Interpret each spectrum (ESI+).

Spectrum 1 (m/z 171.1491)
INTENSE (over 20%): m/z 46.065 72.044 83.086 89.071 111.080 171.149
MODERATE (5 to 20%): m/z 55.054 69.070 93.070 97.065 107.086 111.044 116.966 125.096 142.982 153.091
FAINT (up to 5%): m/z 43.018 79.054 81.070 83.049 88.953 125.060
C9H19N2O+; most likely C9H18N2O as [M+H]+. No structure assigned. Confidence 0.94. RT = 0.1 min.
Assigned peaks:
  43.018 C2H3O+ loss of C7H16N2
  46.065 C2H8N+ loss of C7H11NO
  55.054 C4H7+ loss of C5H12N2O
  69.070 C5H9+ loss of C4H10N2O
  72.044 C3H6NO+ loss of C6H13N
  79.054 C6H7+ loss of C3H12N2O
  81.070 C6H9+ loss of C3H10N2O
  83.049 C5H7O+ loss of C4H12N2
  83.086 C6H11+ loss of C3H8N2O
  89.071 C3H9N2O+ loss of C6H10
  93.070 C7H9+ loss of C2H10N2O
  97.065 C6H9O+ loss of C3H10N2
  107.086 C8H11+ loss of CH8N2O
  111.080 C7H11O+ loss of C2H8N2
  125.096 C8H13O+ loss of CH6N2
  171.149 C9H19N2O+ (precursor)
Structure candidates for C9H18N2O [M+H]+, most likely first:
  3-Cyclohexyl-1,1-dimethylurea, CN(C)C(=O)NC1CCCCC1, p=0.36
  not listed, p=0.64

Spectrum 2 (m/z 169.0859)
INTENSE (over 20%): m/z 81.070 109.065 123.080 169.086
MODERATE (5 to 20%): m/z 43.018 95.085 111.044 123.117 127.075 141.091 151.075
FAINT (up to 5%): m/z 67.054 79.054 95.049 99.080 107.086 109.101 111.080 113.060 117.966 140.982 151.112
C9H13O3+; most likely C9H12O3 as [M+H]+. No structure assigned. Confidence 0.82. RT = 0.3 min.
Assigned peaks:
  43.018 C2H3O+ loss of C7H10O2
  81.070 C6H9+ loss of C3H4O3
  95.085 C7H11+ loss of C2H2O3
  109.065 C7H9O+ loss of C2H4O2
  111.044 C6H7O2+ loss of C3H6O
  127.075 C7H11O2+ loss of C2H2O
  141.091 C8H13O2+ loss of CO
  151.075 C9H11O2+ loss of H2O
  169.086 C9H13O3+ (precursor)
Structure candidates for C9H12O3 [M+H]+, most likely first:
  3-methyl-2-(3-oxobutyl)-2H-furan-5-one, CC(=O)CCC1OC(=O)C=C1C, p=0.27
  3,5-dimethyl-5-(2-oxopropyl)furan-2-one, CC(=O)CC1(C)C=C(C)C(=O)O1, p=0.14
  CC(=O)CCC1=C(C)COC1=O (in silico), p=0.05
  not listed, p=0.54

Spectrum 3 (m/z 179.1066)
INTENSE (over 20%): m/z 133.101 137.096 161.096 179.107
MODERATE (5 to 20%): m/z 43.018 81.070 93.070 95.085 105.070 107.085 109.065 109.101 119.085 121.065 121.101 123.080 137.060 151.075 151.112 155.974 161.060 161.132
The ion is C11H15O2+. Class: Organooxygen compounds. Confidence 1.00. RT = 0.4 min.
Assigned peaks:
  43.018 C2H3O+ loss of C9H12O
  81.070 C6H9+ loss of C5H6O2
  93.070 C7H9+ loss of C4H6O2
  95.085 C7H11+ loss of C4H4O2
  105.070 C8H9+ loss of C3H6O2
  107.085 C8H11+ loss of C3H4O2
  109.065 C7H9O+ loss of C4H6O
  109.101 C8H13+ loss of C3H2O2
  119.085 C9H11+ loss of C2H4O2
  121.065 C8H9O+ loss of C3H6O
  133.101 C10H13+ loss of CH2O2
  137.060 C8H9O2+ loss of C3H6
  151.075 C9H11O2+ loss of C2H4
  151.112 C10H15O+ loss of CO
  161.096 C11H13O+ loss of H2O
  179.107 C11H15O2+ (precursor)

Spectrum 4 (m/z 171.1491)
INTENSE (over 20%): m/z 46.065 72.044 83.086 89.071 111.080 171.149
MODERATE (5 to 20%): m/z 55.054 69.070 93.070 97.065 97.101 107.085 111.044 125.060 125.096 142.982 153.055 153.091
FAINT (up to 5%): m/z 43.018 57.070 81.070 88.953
C9H19N2O+; most likely C9H18N2O as [M+H]+. No structure assigned. Confidence 0.95. RT = 0.5 min.
Assigned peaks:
  43.018 C2H3O+ loss of C7H16N2
  46.065 C2H8N+ loss of C7H11NO
  55.054 C4H7+ loss of C5H12N2O
  57.070 C4H9+ loss of C5H10N2O
  69.070 C5H9+ loss of C4H10N2O
  72.044 C3H6NO+ loss of C6H13N
  81.070 C6H9+ loss of C3H10N2O
  83.086 C6H11+ loss of C3H8N2O
  89.071 C3H9N2O+ loss of C6H10
  93.070 C7H9+ loss of C2H10N2O
  97.065 C6H9O+ loss of C3H10N2
  97.101 C7H13+ loss of C2H6N2O
  107.085 C8H11+ loss of CH8N2O
  111.080 C7H11O+ loss of C2H8N2
  125.096 C8H13O+ loss of CH6N2
  171.149 C9H19N2O+ (precursor)
Structure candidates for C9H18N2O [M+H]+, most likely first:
  3-Cyclohexyl-1,1-dimethylurea, CN(C)C(=O)NC1CCCCC1, p=0.36
  not listed, p=0.64

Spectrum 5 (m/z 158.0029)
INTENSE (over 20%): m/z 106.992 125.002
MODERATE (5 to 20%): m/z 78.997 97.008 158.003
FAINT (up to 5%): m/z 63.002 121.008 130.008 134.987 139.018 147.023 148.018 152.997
Not annotated. RT = 0.6 min

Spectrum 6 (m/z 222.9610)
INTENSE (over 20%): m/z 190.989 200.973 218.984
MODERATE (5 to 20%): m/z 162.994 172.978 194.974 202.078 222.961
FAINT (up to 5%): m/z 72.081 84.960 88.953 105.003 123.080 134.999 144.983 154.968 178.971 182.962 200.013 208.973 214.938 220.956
No confident match or formula. RT = 0.7 min

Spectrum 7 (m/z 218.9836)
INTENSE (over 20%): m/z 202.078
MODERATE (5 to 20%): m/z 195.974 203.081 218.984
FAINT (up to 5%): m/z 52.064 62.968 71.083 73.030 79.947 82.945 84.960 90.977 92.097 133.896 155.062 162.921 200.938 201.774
No annotation. RT = 0.7 min

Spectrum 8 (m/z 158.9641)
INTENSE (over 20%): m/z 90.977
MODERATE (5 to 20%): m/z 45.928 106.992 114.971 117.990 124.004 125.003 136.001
Unknown. RT = 0.7 min

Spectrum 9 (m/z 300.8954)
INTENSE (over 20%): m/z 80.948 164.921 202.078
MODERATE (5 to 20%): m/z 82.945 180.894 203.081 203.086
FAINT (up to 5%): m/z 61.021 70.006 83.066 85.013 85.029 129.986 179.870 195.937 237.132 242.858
Not annotated. RT = 0.7 min

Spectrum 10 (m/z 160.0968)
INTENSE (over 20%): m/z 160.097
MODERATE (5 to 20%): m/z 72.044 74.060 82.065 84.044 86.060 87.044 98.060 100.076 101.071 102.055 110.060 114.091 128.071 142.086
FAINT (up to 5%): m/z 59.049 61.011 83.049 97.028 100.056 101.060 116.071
The ion is C7H14NO3+. Confidence 1.00. RT = 0.8 min.
Assigned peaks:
  59.049 C3H7O+ loss of C4H7NO2
  72.044 C3H6NO+ loss of C4H8O2
  74.060 C3H8NO+ loss of C4H6O2
  82.065 C5H8N+ loss of C2H6O3
  83.049 C5H7O+ loss of C2H7NO2
  84.044 C4H6NO+ loss of C3H8O2
  86.060 C4H8NO+ loss of C3H6O2
  87.044 C4H7O2+ loss of C3H7NO
  97.028 C5H5O2+ loss of C2H9NO
  98.060 C5H8NO+ loss of C2H6O2
  100.076 C5H10NO+ loss of C2H4O2
  101.060 C5H9O2+ loss of C2H5NO
  102.055 C4H8NO2+ loss of C3H6O
  110.060 C6H8NO+ loss of CH6O2
  114.091 C6H12NO+ loss of CH2O2
  116.071 C5H10NO2+ loss of C2H4O
  128.071 C6H10NO2+ loss of CH4O
  142.086 C7H12NO2+ loss of H2O
  160.097 C7H14NO3+ (precursor)

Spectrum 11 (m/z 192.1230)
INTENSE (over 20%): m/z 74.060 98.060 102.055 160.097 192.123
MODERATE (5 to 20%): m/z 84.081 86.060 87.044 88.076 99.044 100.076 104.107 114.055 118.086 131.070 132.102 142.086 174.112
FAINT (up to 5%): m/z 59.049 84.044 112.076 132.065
The ion is C8H18NO4+. Confidence 1.00. RT = 0.8 min.
Assigned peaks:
  59.049 C3H7O+ loss of C5H11NO3
  74.060 C3H8NO+ loss of C5H10O3
  84.044 C4H6NO+ loss of C4H12O3
  84.081 C5H10N+ loss of C3H8O4
  86.060 C4H8NO+ loss of C4H10O3
  87.044 C4H7O2+ loss of C4H11NO2
  88.076 C4H10NO+ loss of C4H8O3
  98.060 C5H8NO+ loss of C3H10O3
  99.044 C5H7O2+ loss of C3H11NO2
  100.076 C5H10NO+ loss of C3H8O3
  102.055 C4H8NO2+ loss of C4H10O2
  104.107 C5H14NO+ loss of C3H4O3
  112.076 C6H10NO+ loss of C2H8O3
  114.055 C5H8NO2+ loss of C3H10O2
  118.086 C5H12NO2+ loss of C3H6O2
  131.070 C6H11O3+ loss of C2H7NO
  132.065 C5H10NO3+ loss of C3H8O
  132.102 C6H14NO2+ loss of C2H4O2
  142.086 C7H12NO2+ loss of CH6O2
  160.097 C7H14NO3+ loss of CH4O
  174.112 C8H16NO3+ loss of H2O
  192.123 C8H18NO4+ (precursor)

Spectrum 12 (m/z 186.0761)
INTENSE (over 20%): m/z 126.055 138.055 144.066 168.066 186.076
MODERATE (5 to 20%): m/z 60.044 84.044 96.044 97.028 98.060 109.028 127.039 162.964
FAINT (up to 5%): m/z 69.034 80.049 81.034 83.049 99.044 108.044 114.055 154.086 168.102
The ion is C8H12NO4+. Class: Organooxygen compounds. Possibly formed in the source. Confidence 1.00. RT = 0.8 min.
Assigned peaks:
  60.044 C2H6NO+ loss of C6H6O3
  84.044 C4H6NO+ loss of C4H6O3
  96.044 C5H6NO+ loss of C3H6O3
  97.028 C5H5O2+ loss of C3H7NO2
  98.060 C5H8NO+ loss of C3H4O3
  109.028 C6H5O2+ loss of C2H7NO2
  126.055 C6H8NO2+ loss of C2H4O2
  127.039 C6H7O3+ loss of C2H5NO
  138.055 C7H8NO2+ loss of CH4O2
  144.066 C6H10NO3+ loss of C2H2O
  168.066 C8H10NO3+ loss of H2O
  186.076 C8H12NO4+ (precursor)

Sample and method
Acquired on: Orbitrap Exploris 120
Preparation in this study: Positive mode LC-MS/MS on an Orbitrap Exploris 120, data-dependent MS2 acquisition.
Run details: material: marine dissolved organic matter; method: positive mode, MS2, Orbitrap Exploris 120
Title: DOM Interlab LCMS Study - Lab 19
Accession: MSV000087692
